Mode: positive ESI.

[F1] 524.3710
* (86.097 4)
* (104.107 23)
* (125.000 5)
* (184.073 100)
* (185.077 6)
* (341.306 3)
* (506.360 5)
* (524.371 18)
Level 3: LPC 18:0 | C26H54NO7P | [M+H]+. Branching and the place of the chain on the backbone are not determined. Eluted at 455 s.
Peaks:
86.097 = C5H12N+
104.107 = C5H14NO+
125.000 = C2H6O4P+
184.073 = C5H15NO4P+
506.360 = C26H53NO6P+
524.371 = C26H55NO7P+ precursor

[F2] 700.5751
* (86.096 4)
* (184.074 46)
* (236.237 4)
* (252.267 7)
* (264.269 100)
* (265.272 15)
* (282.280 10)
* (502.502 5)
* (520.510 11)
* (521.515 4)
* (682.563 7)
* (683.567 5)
Lipid: HexCer 18:1;O2/16:0 (C40H77NO8, [M+H]+). Eluted at 624 s.
Peaks:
264.269 = C18H34N+
282.280 = C18H36NO+
520.510 = C34H66NO2+
682.563 = C40H76NO7+

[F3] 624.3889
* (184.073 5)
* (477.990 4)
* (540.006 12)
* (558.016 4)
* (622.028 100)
Unassigned. Eluted at 463 s.

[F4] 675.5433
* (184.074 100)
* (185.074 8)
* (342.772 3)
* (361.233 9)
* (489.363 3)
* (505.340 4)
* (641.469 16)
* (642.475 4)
Level 3: SM 32:1;O2 | C37H75N2O6P | [M+H]+. Only the total of carbons and double bonds is known. Eluted at 598 s.
Peaks:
184.074 = C5H15NO4P+

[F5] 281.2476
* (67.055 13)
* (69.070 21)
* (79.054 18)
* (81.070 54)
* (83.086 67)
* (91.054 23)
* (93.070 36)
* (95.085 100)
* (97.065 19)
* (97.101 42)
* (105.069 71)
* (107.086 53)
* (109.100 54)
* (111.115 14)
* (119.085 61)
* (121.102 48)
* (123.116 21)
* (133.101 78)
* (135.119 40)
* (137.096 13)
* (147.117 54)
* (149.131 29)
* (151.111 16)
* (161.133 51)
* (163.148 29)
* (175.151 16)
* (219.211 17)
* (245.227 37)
The ion is C18H33O2+. Likely class: Fatty Acyls. Eluted at 516 s.
Peaks:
67.055 = C5H7+
69.070 = C5H9+
79.054 = C6H7+
81.070 = C6H9+
83.086 = C6H11+
91.054 = C7H7+
93.070 = C7H9+
95.085 = C7H11+
97.065 = C6H9O+
97.101 = C7H13+
105.069 = C8H9+
107.086 = C8H11+
109.100 = C8H13+
119.085 = C9H11+
121.102 = C9H13+
123.116 = C9H15+
133.101 = C10H13+
137.096 = C9H13O+
147.117 = C11H15+
151.111 = C10H15O+
163.148 = C12H19+
219.211 = C16H27+
245.227 = C18H29+

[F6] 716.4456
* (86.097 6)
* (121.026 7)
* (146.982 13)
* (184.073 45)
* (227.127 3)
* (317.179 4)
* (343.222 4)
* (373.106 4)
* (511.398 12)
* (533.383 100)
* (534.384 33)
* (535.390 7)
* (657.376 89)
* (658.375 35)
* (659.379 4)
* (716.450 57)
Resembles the [M+Na]+ spectrum of PC 21:1;O2 (m/z 632.3534); the precursor differs by +C6H12. So [M+Na]+ of C35H68NO10P. Most simply C6H12 more (longer chain), position undetermined. The link is tentative. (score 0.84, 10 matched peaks). Eluted at 491 s.
Peaks:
86.097 = C5H12N+
146.982 = C2H5NaO4P+
657.376 = C32H59NaO10P+
716.450 = C35H68NNaO10P+ precursor

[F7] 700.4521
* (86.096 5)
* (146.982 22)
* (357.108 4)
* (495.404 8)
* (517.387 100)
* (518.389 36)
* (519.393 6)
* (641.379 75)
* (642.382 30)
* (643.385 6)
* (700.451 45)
Likely formula C35H68NO9P ([M+Na]+, ion C35H68NNaO9P+). Likely class: Glycerophospholipids. Eluted at 516 s.
Peaks:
86.096 = C5H12N+
146.982 = C2H5NaO4P+
495.404 = C30H55O5+
517.387 = C30H54NaO5+
641.379 = C32H59NaO9P+
700.451 = C35H68NNaO9P+ precursor

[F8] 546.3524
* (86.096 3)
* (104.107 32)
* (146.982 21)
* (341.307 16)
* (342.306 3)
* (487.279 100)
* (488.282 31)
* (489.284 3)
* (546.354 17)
[M+Na]+ of LPC 18:0, C26H54NO7P; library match, given at the level the spectrum supports. The spectrum gives chain length, not branching or attachment site. Belongs to lysophosphatidylcholine. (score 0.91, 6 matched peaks). Eluted at 456 s.
Peaks:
86.096 = C5H12N+
104.107 = C5H14NO+
146.982 = C2H5NaO4P+
487.279 = C23H45NaO7P+
546.354 = C26H54NNaO7P+ precursor

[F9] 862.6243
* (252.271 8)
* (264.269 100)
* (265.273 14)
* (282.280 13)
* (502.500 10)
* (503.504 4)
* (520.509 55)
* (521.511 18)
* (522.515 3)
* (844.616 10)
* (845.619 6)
Hex2Cer 18:1;O2/16:0, C46H87NO13, [M+H]+ (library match). Double-bond positions are not determined. Belongs to dihexosylceramide. Eluted at 602 s.
Peaks:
264.269 = C18H34N+
282.280 = C18H36NO+
520.509 = C34H66NO2+
844.616 = C46H86NO12+

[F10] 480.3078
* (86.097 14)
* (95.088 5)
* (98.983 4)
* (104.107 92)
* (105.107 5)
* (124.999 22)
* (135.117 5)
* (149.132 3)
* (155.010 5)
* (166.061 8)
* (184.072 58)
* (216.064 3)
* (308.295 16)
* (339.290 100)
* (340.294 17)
The ion is C23H47NO7P+. Likely class: Glycerophospholipids. Eluted at 427 s.
Peaks:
86.097 = C5H12N+
104.107 = C5H14NO+
124.999 = C2H6O4P+
135.117 = C10H15+
155.010 = C3H8O5P+
184.072 = C9H12O4+•
308.295 = C20H38NO+
339.290 = C21H39O3+

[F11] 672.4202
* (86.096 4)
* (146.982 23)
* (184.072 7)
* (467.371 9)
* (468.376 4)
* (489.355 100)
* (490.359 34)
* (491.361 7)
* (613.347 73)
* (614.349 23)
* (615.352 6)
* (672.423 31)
[M+Na]+ of PC 25:1;O, C33H64NO9P. Eluted at 479 s.
Peaks:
86.096 = C5H12N+
146.982 = C2H5NaO4P+
467.371 = C26H52NaO5+
489.355 = C28H50NaO5+
613.347 = C30H55NaO9P+
672.423 = C33H64NNaO9P+ precursor

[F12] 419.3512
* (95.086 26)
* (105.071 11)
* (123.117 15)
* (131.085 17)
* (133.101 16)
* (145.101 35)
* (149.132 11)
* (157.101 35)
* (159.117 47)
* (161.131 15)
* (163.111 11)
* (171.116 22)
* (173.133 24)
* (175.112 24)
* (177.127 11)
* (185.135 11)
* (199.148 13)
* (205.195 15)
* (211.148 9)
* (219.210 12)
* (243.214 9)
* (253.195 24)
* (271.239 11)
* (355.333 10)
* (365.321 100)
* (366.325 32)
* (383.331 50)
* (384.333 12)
The ion is C27H47O3+. Likely class: Steroids and steroid derivatives. Eluted at 577 s.
Peaks:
95.086 = C7H11+
105.071 = C8H9+
123.117 = C9H15+
131.085 = C10H11+
133.101 = C10H13+
145.101 = C11H13+
149.132 = C11H17+
157.101 = C12H13+
159.117 = C12H15+
163.111 = C11H15O+
171.116 = C13H15+
173.133 = C13H17+
175.112 = C12H15O+
177.127 = C12H17O+
199.148 = C15H19+
205.195 = C15H25+
211.148 = C16H19+
219.210 = C16H27+
365.321 = C27H41+
383.331 = C27H43O+

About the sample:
Organism or sample type: Homo sapiens
Instrument: maXis
Preparation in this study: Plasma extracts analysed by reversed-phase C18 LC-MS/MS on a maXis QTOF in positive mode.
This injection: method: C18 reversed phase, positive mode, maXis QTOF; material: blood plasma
Title: ONR - Human-Plasma - QTOF
